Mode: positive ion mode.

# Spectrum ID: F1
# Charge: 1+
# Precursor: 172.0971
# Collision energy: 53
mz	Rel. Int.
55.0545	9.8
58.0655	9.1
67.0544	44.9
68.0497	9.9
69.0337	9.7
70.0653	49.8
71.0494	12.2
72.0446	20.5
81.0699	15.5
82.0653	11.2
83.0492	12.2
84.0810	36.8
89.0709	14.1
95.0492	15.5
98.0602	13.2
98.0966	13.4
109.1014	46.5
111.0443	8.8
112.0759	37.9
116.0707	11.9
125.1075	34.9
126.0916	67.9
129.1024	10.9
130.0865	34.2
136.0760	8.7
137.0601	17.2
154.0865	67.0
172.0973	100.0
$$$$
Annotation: C8H14NO3+; most likely C8H13NO3 as [M+H]+. No structure assigned. Confidence 0.84. RT 7.2 min.
Fragment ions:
  m/z 172.0973 precursor
  m/z 154.0865 C8H12NO2+
  m/z 137.0601 C8H9O2+
  m/z 136.0760 C8H10NO+
  m/z 130.0865 C6H12NO2+
  m/z 126.0916 C7H12NO+
  m/z 116.0707 C5H10NO2+
  m/z 112.0759 C6H10NO+
  m/z 111.0443 C6H7O2+
  m/z 98.0966 C6H12N+
  m/z 98.0602 C5H8NO+
  m/z 95.0492 C6H7O+
  m/z 84.0810 C5H10N+
  m/z 83.0492 C5H7O+
  m/z 82.0653 C5H8N+
  m/z 81.0699 C6H9+
  m/z 72.0446 C3H6NO+
  m/z 71.0494 C4H7O+
  m/z 70.0653 C4H8N+
  m/z 69.0337 C4H5O+
  m/z 68.0497 C4H6N+
  m/z 67.0544 C5H7+
  m/z 58.0655 C3H8N+
  m/z 55.0545 C4H7+

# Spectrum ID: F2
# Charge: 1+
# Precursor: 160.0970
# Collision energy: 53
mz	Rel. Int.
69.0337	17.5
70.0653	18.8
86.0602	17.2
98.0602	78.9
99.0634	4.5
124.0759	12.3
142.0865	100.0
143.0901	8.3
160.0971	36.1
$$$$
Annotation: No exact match. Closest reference: N-methyldeoxynojirimycin, CN1CC(O)C(O)C(O)C1CO ([M+H]+ 178.1074), shifted by -18.0106 (-H2O). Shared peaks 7, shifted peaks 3. Ion formula C7H14NO3+. The formula is firmer than the structure. RT 7.3 min.
Fragment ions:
  m/z 160.0971 precursor
  m/z 142.0865 C7H12NO2+
  m/z 124.0759 C7H10NO+
  m/z 98.0602 C5H8NO+
  m/z 86.0602 C4H8NO+
  m/z 70.0653 C4H8N+
  m/z 69.0337 C4H5O+

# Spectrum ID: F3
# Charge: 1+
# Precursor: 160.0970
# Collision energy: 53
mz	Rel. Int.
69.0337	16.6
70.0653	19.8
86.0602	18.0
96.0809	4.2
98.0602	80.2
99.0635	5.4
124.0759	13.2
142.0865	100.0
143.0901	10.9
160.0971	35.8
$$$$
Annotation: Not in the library, but it fragments like N-methyldeoxynojirimycin (CN1CC(O)C(O)C(O)C1CO) offset by -18.0106 = -H2O. 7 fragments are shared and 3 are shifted. Ion formula C7H14NO3+. The scaffold is a hypothesis. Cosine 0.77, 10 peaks. RT 7.3 min.
Fragment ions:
  m/z 160.0971 precursor
  m/z 142.0865 C7H12NO2+
  m/z 124.0759 C7H10NO+
  m/z 98.0602 C5H8NO+
  m/z 96.0809 C6H10N+
  m/z 86.0602 C4H8NO+
  m/z 70.0653 C4H8N+
  m/z 69.0337 C4H5O+

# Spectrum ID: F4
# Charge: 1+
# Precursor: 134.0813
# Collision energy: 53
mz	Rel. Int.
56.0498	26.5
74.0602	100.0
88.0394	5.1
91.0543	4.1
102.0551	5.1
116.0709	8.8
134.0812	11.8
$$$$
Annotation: Level 3: related to the [M+H]+ ion of Homoserine, NC(CCO)C(=O)O, with +CH2 (+14.0157 Da). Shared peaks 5, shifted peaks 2. Formula C5H11NO3, [M+H]+. Likely change: one more CH2 (methylated form or homolog). The formula is firmer than the structure. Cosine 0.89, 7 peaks. RT 7.2 min.
Fragment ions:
  m/z 134.0812 precursor
  m/z 116.0709 C5H10NO2+
  m/z 102.0551 C4H8NO2+
  m/z 88.0394 C3H6NO2+
  m/z 74.0602 C3H8NO+
  m/z 56.0498 C3H6N+

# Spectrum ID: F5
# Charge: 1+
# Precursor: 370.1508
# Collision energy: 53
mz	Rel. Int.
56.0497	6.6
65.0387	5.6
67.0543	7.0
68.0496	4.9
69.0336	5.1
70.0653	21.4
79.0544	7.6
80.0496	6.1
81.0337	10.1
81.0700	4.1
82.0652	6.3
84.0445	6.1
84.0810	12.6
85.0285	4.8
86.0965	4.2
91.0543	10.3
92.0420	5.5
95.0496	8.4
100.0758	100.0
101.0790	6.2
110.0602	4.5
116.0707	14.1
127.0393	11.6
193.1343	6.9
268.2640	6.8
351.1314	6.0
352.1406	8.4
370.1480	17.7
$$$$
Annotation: Precursor ion composition C17H24NO8+; no structure assigned. RT 7.1 min.
Fragment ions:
  m/z 370.1480 precursor
  m/z 352.1406 C17H22NO7+
  m/z 127.0393 C6H7O3+
  m/z 116.0707 C5H10NO2+
  m/z 110.0602 C6H8NO+
  m/z 100.0758 C5H10NO+
  m/z 95.0496 C6H7O+
  m/z 91.0543 C7H7+
  m/z 86.0965 C5H12N+
  m/z 85.0285 C4H5O2+
  m/z 84.0810 C5H10N+
  m/z 84.0445 C4H6NO+
  m/z 82.0652 C5H8N+
  m/z 81.0700 C6H9+
  m/z 81.0337 C5H5O+
  m/z 80.0496 C5H6N+
  m/z 79.0544 C6H7+
  m/z 70.0653 C4H8N+
  m/z 69.0336 C4H5O+
  m/z 68.0496 C4H6N+
  m/z 67.0543 C5H7+
  m/z 65.0387 C5H5+
  m/z 56.0497 C3H6N+

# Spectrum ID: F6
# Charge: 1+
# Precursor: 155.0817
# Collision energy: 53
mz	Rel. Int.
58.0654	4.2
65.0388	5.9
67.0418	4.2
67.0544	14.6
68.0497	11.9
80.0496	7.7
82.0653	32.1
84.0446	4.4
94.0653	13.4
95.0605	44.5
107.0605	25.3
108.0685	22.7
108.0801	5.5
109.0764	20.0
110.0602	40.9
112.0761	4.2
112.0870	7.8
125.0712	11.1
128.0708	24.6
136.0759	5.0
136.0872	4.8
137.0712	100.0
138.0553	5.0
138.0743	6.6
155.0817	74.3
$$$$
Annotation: C7H11N2O2+; most likely C7H10N2O2 as [M+H]+. No structure assigned. Confidence 0.95. RT 7.3 min.
Fragment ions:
  m/z 155.0817 precursor
  m/z 138.0553 C7H8NO2+
  m/z 137.0712 C7H9N2O+
  m/z 128.0708 C6H10NO2+
  m/z 125.0712 C6H9N2O+
  m/z 112.0761 C6H10NO+
  m/z 110.0602 C6H8NO+
  m/z 109.0764 C6H9N2+
  m/z 108.0685 C6H8N2+•
  m/z 107.0605 C6H7N2+
  m/z 95.0605 C5H7N2+
  m/z 94.0653 C6H8N+
  m/z 84.0446 C4H6NO+
  m/z 82.0653 C5H8N+
  m/z 80.0496 C5H6N+
  m/z 68.0497 C4H6N+
  m/z 67.0544 C5H7+
  m/z 65.0388 C5H5+
  m/z 58.0654 C3H8N+

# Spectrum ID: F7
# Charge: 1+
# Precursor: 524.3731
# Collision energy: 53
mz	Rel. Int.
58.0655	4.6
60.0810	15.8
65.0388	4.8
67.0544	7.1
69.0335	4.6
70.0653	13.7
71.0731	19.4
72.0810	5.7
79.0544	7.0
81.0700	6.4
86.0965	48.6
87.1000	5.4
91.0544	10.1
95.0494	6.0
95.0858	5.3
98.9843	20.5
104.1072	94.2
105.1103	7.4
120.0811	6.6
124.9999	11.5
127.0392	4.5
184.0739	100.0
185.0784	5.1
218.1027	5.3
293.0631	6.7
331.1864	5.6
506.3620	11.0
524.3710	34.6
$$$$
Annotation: Fragments are those of a lysophosphatidylcholine. Mass fits LPC 18:0, C26H54NO7P, as [M+H]+. Branching and the place of the chain on the backbone are not determined. RT 7.3 min.
Fragment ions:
  m/z 524.3710 precursor
  m/z 506.3620 C26H53NO6P+
  m/z 184.0739 C5H15NO4P+
  m/z 127.0392 C6H7O3+
  m/z 124.9999 C2H6O4P+
  m/z 120.0811 C8H10N+
  m/z 104.1072 C5H14NO+
  m/z 98.9843 H4O4P+
  m/z 95.0858 C7H11+
  m/z 95.0494 C6H7O+
  m/z 91.0544 C7H7+
  m/z 86.0965 C5H12N+
  m/z 81.0700 C6H9+
  m/z 79.0544 C6H7+
  m/z 72.0810 C4H10N+
  m/z 70.0653 C4H8N+
  m/z 69.0335 C4H5O+
  m/z 67.0544 C5H7+
  m/z 65.0388 C5H5+
  m/z 60.0810 C3H10N+
  m/z 58.0655 C3H8N+

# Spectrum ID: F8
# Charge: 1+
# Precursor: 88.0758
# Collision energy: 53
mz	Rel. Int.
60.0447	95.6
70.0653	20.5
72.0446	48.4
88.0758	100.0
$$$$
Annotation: C4H10NO+; most likely C4H9NO as [M+H]+. No structure assigned. Confidence 0.75. RT 7.2 min.
Chance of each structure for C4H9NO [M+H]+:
  N-ethylacetamide, CCNC(C)=O 26%
  Butyramide, CCCC(N)=O 8%
  none of these 66%
Fragment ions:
  m/z 88.0758 precursor
  m/z 72.0446 C3H6NO+
  m/z 70.0653 C4H8N+
  m/z 60.0447 C2H6NO+

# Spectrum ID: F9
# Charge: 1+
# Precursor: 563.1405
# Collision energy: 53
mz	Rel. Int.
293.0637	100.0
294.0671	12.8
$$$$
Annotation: Unassigned. RT 7.1 min.

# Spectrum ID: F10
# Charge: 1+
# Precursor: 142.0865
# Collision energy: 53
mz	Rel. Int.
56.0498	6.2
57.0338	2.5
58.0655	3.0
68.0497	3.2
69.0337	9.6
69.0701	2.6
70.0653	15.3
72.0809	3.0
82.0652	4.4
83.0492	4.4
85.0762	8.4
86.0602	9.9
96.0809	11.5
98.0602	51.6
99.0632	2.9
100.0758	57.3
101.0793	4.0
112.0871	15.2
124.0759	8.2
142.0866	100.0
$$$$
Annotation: The ion is C7H12NO2+. Confidence 0.99. RT 7.2 min.
Fragment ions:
  m/z 142.0866 precursor
  m/z 124.0759 C7H10NO+
  m/z 100.0758 C5H10NO+
  m/z 98.0602 C5H8NO+
  m/z 96.0809 C6H10N+
  m/z 86.0602 C4H8NO+
  m/z 83.0492 C5H7O+
  m/z 82.0652 C5H8N+
  m/z 72.0809 C4H10N+
  m/z 70.0653 C4H8N+
  m/z 69.0701 C5H9+
  m/z 69.0337 C4H5O+
  m/z 68.0497 C4H6N+
  m/z 58.0655 C3H8N+
  m/z 57.0338 C3H5O+
  m/z 56.0498 C3H6N+

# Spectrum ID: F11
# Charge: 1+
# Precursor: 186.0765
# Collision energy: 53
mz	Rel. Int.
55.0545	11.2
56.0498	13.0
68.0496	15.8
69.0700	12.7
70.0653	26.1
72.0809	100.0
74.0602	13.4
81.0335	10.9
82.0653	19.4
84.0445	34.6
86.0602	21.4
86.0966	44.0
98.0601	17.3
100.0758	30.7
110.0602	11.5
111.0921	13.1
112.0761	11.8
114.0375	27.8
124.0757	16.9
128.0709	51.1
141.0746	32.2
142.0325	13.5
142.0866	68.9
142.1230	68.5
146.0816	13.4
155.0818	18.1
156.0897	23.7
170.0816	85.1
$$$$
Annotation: The ion is C8H12NO4+. Confidence 0.99. RT 7.2 min.
Fragment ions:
  m/z 142.0866 C7H12NO2+
  m/z 128.0709 C6H10NO2+
  m/z 124.0757 C7H10NO+
  m/z 112.0761 C6H10NO+
  m/z 110.0602 C6H8NO+
  m/z 100.0758 C5H10NO+
  m/z 98.0601 C5H8NO+
  m/z 86.0966 C5H12N+
  m/z 86.0602 C4H8NO+
  m/z 84.0445 C4H6NO+
  m/z 82.0653 C5H8N+
  m/z 81.0335 C5H5O+
  m/z 74.0602 C3H8NO+
  m/z 72.0809 C4H10N+
  m/z 70.0653 C4H8N+
  m/z 69.0700 C5H9+
  m/z 68.0496 C4H6N+
  m/z 56.0498 C3H6N+
  m/z 55.0545 C4H7+

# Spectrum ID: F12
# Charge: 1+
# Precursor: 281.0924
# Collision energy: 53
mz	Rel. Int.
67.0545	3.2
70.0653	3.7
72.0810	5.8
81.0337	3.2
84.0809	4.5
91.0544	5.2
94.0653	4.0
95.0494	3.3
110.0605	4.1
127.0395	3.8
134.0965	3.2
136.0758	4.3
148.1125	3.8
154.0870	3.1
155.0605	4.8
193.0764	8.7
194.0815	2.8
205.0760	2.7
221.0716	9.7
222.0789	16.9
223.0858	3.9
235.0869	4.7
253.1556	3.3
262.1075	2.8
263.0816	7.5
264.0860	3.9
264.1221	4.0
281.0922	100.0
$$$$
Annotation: C16H13N2O3+; most likely C16H12N2O3 as [M+H]+. No structure assigned. Confidence 0.76. RT 7.3 min.
Fragment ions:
  m/z 281.0922 precursor
  m/z 263.0816 C16H11N2O2+
  m/z 235.0869 C15H11N2O+
  m/z 222.0789 C14H10N2O+•
  m/z 221.0716 C14H9N2O+
  m/z 205.0760 C14H9N2+
  m/z 193.0764 C13H9N2+
  m/z 155.0605 C10H7N2+
  m/z 127.0395 C6H7O3+
  m/z 110.0605 C6H8NO+
  m/z 95.0494 C6H7O+
  m/z 94.0653 C6H8N+
  m/z 91.0544 C7H7+
  m/z 81.0337 C5H5O+
  m/z 67.0545 C5H7+

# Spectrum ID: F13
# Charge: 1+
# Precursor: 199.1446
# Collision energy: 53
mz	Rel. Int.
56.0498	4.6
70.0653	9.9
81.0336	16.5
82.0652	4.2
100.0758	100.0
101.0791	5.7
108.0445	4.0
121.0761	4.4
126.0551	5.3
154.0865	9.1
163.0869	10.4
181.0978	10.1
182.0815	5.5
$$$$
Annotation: The ion is C10H19N2O2+. Confidence 1.00. RT 7.2 min.
Fragment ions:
  m/z 154.0865 C8H12NO2+
  m/z 126.0551 C6H8NO2+
  m/z 121.0761 C7H9N2+
  m/z 108.0445 C6H6NO+
  m/z 100.0758 C5H10NO+
  m/z 82.0652 C5H8N+
  m/z 81.0336 C5H5O+
  m/z 70.0653 C4H8N+
  m/z 56.0498 C3H6N+

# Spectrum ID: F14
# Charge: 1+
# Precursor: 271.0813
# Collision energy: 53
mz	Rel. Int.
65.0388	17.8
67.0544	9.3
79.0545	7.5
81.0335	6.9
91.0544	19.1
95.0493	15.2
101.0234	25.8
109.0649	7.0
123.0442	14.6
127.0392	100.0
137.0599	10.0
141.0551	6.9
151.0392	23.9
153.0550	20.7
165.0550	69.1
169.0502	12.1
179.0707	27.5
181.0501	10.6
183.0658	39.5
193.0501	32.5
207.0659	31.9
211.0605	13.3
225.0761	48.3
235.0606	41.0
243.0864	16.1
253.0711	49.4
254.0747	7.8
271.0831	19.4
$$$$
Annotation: C12H15O7+; most likely C12H14O7 as [M+H]+. No structure assigned. Confidence 0.73. RT 7.3 min.
Fragment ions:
  m/z 271.0831 precursor
  m/z 253.0711 C12H13O6+
  m/z 243.0864 C11H15O6+
  m/z 235.0606 C12H11O5+
  m/z 225.0761 C11H13O5+
  m/z 211.0605 C10H11O5+
  m/z 207.0659 C11H11O4+
  m/z 193.0501 C10H9O4+
  m/z 183.0658 C9H11O4+
  m/z 181.0501 C9H9O4+
  m/z 179.0707 C10H11O3+
  m/z 169.0502 C8H9O4+
  m/z 165.0550 C9H9O3+
  m/z 153.0550 C8H9O3+
  m/z 151.0392 C8H7O3+
  m/z 141.0551 C7H9O3+
  m/z 137.0599 C8H9O2+
  m/z 127.0392 C6H7O3+
  m/z 123.0442 C7H7O2+
  m/z 109.0649 C7H9O+
  m/z 101.0234 C4H5O3+
  m/z 95.0493 C6H7O+
  m/z 91.0544 C7H7+
  m/z 81.0335 C5H5O+
  m/z 79.0545 C6H7+
  m/z 67.0544 C5H7+
  m/z 65.0388 C5H5+

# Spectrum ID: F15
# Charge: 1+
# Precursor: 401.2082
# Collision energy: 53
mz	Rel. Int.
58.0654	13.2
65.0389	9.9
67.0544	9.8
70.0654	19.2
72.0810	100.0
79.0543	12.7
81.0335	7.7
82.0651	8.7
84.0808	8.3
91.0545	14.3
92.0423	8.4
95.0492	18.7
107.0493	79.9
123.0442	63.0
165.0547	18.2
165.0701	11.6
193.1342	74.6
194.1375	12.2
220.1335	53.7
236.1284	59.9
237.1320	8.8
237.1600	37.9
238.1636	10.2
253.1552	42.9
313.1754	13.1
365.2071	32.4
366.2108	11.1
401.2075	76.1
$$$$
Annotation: C22H29N2O5+; most likely C22H28N2O5 as [M+H]+. No structure assigned. Confidence 0.91. RT 7.3 min.
Chance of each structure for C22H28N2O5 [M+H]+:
  O=C(CCc1ccc(O)cc1)NCCCCNC(=O)CCc1ccc(O)c(O)c1 (in silico) 22%
  none of these 78%
Fragment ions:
  m/z 401.2075 precursor
  m/z 313.1754 C15H25N2O5+
  m/z 253.1552 C13H21N2O3+
  m/z 237.1600 C13H21N2O2+
  m/z 236.1284 C13H18NO3+
  m/z 220.1335 C13H18NO2+
  m/z 193.1342 C11H17N2O+
  m/z 165.0701 C13H9+
  m/z 165.0547 C9H9O3+
  m/z 123.0442 C7H7O2+
  m/z 107.0493 C7H7O+
  m/z 95.0492 C6H7O+
  m/z 91.0545 C7H7+
  m/z 84.0808 C5H10N+
  m/z 82.0651 C5H8N+
  m/z 81.0335 C5H5O+
  m/z 79.0543 C6H7+
  m/z 72.0810 C4H10N+
  m/z 70.0654 C4H8N+
  m/z 67.0544 C5H7+
  m/z 65.0389 C5H5+
  m/z 58.0654 C3H8N+

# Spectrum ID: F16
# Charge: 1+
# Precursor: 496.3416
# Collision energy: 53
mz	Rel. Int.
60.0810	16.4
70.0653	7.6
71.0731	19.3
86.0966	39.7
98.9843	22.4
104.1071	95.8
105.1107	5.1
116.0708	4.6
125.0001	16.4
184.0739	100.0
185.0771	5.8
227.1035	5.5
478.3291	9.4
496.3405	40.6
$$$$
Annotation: LPC 16:0, C24H50NO7P, [M+H]+; lysophosphatidylcholine by its class-specific fragments. RT 7.2 min.
Fragment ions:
  m/z 496.3405 precursor
  m/z 478.3291 C24H49NO6P+
  m/z 184.0739 C5H15NO4P+
  m/z 125.0001 C2H6O4P+
  m/z 116.0708 C5H10NO2+
  m/z 104.1071 C5H14NO+
  m/z 98.9843 H4O4P+
  m/z 86.0966 C5H12N+
  m/z 70.0653 C4H8N+
  m/z 60.0810 C3H10N+

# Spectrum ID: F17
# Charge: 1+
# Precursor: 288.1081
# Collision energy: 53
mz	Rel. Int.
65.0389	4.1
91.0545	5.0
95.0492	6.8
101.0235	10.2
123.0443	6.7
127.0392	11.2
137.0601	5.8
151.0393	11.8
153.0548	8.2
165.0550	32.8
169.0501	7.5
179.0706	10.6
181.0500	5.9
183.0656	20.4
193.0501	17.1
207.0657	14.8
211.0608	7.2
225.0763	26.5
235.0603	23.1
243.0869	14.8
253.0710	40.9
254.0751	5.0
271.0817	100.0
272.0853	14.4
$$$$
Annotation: C12H18NO7+; most likely C12H14O7 as [M+NH4]+. No structure assigned. Confidence 0.96. RT 7.2 min.
Fragment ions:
  m/z 271.0817 C12H15O7+
  m/z 253.0710 C12H13O6+
  m/z 243.0869 C11H15O6+
  m/z 235.0603 C12H11O5+
  m/z 225.0763 C11H13O5+
  m/z 211.0608 C10H11O5+
  m/z 207.0657 C11H11O4+
  m/z 193.0501 C10H9O4+
  m/z 183.0656 C9H11O4+
  m/z 181.0500 C9H9O4+
  m/z 179.0706 C10H11O3+
  m/z 169.0501 C8H9O4+
  m/z 165.0550 C9H9O3+
  m/z 153.0548 C8H9O3+
  m/z 151.0393 C8H7O3+
  m/z 137.0601 C8H9O2+
  m/z 127.0392 C6H7O3+
  m/z 123.0443 C7H7O2+
  m/z 101.0235 C4H5O3+
  m/z 95.0492 C6H7O+
  m/z 91.0545 C7H7+
  m/z 65.0389 C5H5+

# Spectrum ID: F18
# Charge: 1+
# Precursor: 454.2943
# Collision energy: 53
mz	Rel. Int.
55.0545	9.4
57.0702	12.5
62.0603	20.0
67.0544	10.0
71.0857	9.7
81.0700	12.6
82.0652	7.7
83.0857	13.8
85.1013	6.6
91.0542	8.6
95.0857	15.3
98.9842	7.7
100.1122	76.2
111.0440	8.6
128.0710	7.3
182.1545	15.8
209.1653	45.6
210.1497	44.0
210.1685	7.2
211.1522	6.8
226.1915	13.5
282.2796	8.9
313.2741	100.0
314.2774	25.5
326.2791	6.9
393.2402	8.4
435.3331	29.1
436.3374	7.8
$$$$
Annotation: LPE 16:0, C21H44NO7P, [M+H]+; lysophosphatidylethanolamine by its class-specific fragments. RT 7.2 min.
Fragment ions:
  m/z 393.2402 C19H38O6P+
  m/z 313.2741 C19H37O3+
  m/z 282.2796 C18H36NO+
  m/z 210.1497 C12H20NO2+
  m/z 182.1545 C11H20NO+
  m/z 128.0710 C6H10NO2+
  m/z 111.0440 C6H7O2+
  m/z 100.1122 C6H14N+
  m/z 98.9842 H4O4P+
  m/z 95.0857 C7H11+
  m/z 91.0542 C7H7+
  m/z 85.1013 C6H13+
  m/z 83.0857 C6H11+
  m/z 82.0652 C5H8N+
  m/z 81.0700 C6H9+
  m/z 71.0857 C5H11+
  m/z 67.0544 C5H7+
  m/z 62.0603 C2H8NO+
  m/z 57.0702 C4H9+
  m/z 55.0545 C4H7+

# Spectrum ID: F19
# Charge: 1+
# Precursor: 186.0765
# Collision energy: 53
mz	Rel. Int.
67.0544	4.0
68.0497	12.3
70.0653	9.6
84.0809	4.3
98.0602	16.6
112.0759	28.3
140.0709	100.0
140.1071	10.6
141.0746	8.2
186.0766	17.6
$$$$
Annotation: The ion is C8H12NO4+. Confidence 1.00. RT 7.2 min.
Chance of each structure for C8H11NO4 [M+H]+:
  1-(2-oxopropanoyl)pyrrolidine-2-carboxylic acid, CC(=O)C(=O)N1CCCC1C(=O)O 23%
  none of these 77%
Fragment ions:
  m/z 186.0766 precursor
  m/z 140.0709 C7H10NO2+
  m/z 112.0759 C6H10NO+
  m/z 98.0602 C5H8NO+
  m/z 84.0809 C5H10N+
  m/z 70.0653 C4H8N+
  m/z 68.0497 C4H6N+
  m/z 67.0544 C5H7+

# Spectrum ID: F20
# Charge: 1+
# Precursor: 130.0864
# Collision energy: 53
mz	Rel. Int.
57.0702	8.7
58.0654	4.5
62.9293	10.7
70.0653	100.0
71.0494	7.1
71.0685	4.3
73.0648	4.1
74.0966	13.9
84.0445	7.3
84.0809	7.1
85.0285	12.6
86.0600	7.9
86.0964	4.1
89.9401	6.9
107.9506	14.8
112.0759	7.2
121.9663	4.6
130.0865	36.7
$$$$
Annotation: C6H12NO2+; most likely C6H11NO2 as [M+H]+. No structure assigned. Confidence 0.94. RT 7.3 min.
Fragment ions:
  m/z 130.0865 precursor
  m/z 112.0759 C6H10NO+
  m/z 86.0964 C5H12N+
  m/z 86.0600 C4H8NO+
  m/z 85.0285 C4H5O2+
  m/z 84.0809 C5H10N+
  m/z 84.0445 C4H6NO+
  m/z 74.0966 C4H12N+
  m/z 73.0648 C4H9O+
  m/z 71.0494 C4H7O+
  m/z 70.0653 C4H8N+
  m/z 58.0654 C3H8N+
  m/z 57.0702 C4H9+

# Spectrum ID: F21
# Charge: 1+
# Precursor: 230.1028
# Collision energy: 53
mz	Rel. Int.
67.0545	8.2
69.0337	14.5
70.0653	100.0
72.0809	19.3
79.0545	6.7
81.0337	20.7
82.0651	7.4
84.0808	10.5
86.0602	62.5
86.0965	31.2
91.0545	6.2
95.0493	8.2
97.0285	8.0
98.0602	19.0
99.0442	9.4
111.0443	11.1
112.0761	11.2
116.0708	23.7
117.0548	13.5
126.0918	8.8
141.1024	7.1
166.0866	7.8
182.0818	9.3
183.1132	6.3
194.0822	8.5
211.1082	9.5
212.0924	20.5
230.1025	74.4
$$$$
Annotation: The ion is C10H16NO5+. Confidence 0.99. RT 7.3 min.
Fragment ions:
  m/z 230.1025 precursor
  m/z 212.0924 C10H14NO4+
  m/z 194.0822 C10H12NO3+
  m/z 182.0818 C9H12NO3+
  m/z 166.0866 C9H12NO2+
  m/z 126.0918 C7H12NO+
  m/z 117.0548 C5H9O3+
  m/z 116.0708 C5H10NO2+
  m/z 112.0761 C6H10NO+
  m/z 111.0443 C6H7O2+
  m/z 99.0442 C5H7O2+
  m/z 98.0602 C5H8NO+
  m/z 97.0285 C5H5O2+
  m/z 95.0493 C6H7O+
  m/z 91.0545 C7H7+
  m/z 86.0965 C5H12N+
  m/z 86.0602 C4H8NO+
  m/z 84.0808 C5H10N+
  m/z 82.0651 C5H8N+
  m/z 81.0337 C5H5O+
  m/z 79.0545 C6H7+
  m/z 72.0809 C4H10N+
  m/z 70.0653 C4H8N+
  m/z 69.0337 C4H5O+
  m/z 67.0545 C5H7+

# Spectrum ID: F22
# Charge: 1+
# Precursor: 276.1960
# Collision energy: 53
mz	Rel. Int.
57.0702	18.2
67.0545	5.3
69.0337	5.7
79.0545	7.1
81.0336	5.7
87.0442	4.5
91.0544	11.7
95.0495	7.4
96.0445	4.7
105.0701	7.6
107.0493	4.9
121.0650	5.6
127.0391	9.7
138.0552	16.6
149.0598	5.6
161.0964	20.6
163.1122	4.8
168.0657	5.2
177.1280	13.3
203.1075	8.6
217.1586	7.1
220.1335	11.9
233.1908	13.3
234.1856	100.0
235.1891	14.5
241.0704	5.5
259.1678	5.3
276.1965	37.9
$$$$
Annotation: The ion is C17H26NO2+. Confidence 0.93. RT 7.3 min.
Chance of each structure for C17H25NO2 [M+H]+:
  CC(C)(C)c1cc(C2CC(=O)N2)cc(C(C)(C)C)c1O (in silico) 10%
  3-(3,5-ditert-butyl-2-hydroxyphenyl)prop-2-enamide, CC(C)(C)c1cc(C=CC(N)=O)c(O)c(C(C)(C)C)c1 3%
  none of these 87%
Fragment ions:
  m/z 276.1965 precursor
  m/z 234.1856 C15H24NO+
  m/z 233.1908 C16H25O+
  m/z 220.1335 C13H18NO2+
  m/z 217.1586 C15H21O+
  m/z 203.1075 C13H15O2+
  m/z 177.1280 C12H17O+
  m/z 163.1122 C11H15O+
  m/z 161.0964 C11H13O+
  m/z 149.0598 C9H9O2+
  m/z 138.0552 C7H8NO2+
  m/z 121.0650 C8H9O+
  m/z 107.0493 C7H7O+
  m/z 105.0701 C8H9+
  m/z 96.0445 C5H6NO+
  m/z 95.0495 C6H7O+
  m/z 91.0544 C7H7+
  m/z 87.0442 C4H7O2+
  m/z 81.0336 C5H5O+
  m/z 79.0545 C6H7+
  m/z 69.0337 C4H5O+
  m/z 67.0545 C5H7+
  m/z 57.0702 C4H9+

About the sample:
Study organism: Mus musculus
MS platform: Thermo Q Exactive Orbitrap
Study design: Germ-free NOD mice were colonized with stool microbiota from human trial participants who did or did not respond to short-chain fatty acid biotherapy. Stool metabolomes of the pups were compared between mice receiving responder and non-responder microbiota.
This injection: material: Feces; chromatography: HILIC; Merck SeQuant ZIC-pHILIC (150 x 2.1mm,5um)
Study: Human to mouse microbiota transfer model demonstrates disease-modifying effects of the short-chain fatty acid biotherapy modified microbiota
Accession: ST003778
